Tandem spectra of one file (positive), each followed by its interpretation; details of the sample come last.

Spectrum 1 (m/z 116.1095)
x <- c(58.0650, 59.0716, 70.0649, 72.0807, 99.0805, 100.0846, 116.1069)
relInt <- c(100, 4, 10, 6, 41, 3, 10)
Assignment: Ion formula C6H14NO+; adduct and structure open. Estimated probability 0.91. Retention time: 88 s.
Peak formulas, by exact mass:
  m/z 58.0650 C3H8N+ loss of C3H6O
  m/z 70.0649 C4H8N+ loss of C2H6O
  m/z 72.0807 C4H10N+ loss of C2H4O
  m/z 99.0805 C6H11O+ loss of NH3
  m/z 116.1069 C6H14NO+ (precursor)

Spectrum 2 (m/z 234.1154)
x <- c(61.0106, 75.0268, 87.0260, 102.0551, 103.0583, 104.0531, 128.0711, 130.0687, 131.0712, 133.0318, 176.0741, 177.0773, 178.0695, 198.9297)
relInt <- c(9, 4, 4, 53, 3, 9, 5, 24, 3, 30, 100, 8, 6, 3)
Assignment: Ion C10H20NO3S+, likely [M+H]+ of C10H19NO3S; structure open. Class: Carboxylic acids and derivatives. Estimated probability 1.00. Retention time: 282 s.
Peak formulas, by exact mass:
  m/z 61.0106 C2H5S+ loss of C8H15NO3
  m/z 102.0551 C4H8NO2+ loss of C6H12OS
  m/z 104.0531 C4H10NS+ loss of C6H10O3
  m/z 128.0711 C6H10NO2+ loss of C4H10OS
  m/z 130.0687 C6H12NS+ loss of C4H8O3
  m/z 133.0318 C5H9O2S+ loss of C5H11NO
  m/z 176.0741 C7H14NO2S+ loss of C3H6O
Ranked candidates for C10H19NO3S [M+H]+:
  CSCCC(NC(C)CC(C)=O)C(=O)O: 19%
  something else: 81%

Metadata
Listed for the study as a whole: Alphaproteobacteria, Gammaproteobacteria, Epsilonproteobacteria, Rubrobacteridae
Acquired on: maXis
Study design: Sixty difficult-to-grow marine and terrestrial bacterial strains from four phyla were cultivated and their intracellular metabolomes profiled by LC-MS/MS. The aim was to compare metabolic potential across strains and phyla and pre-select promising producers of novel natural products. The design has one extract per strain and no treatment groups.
Extract: acetone extract of biomass
Method: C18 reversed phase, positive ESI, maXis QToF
Material: bacterial cells
Project: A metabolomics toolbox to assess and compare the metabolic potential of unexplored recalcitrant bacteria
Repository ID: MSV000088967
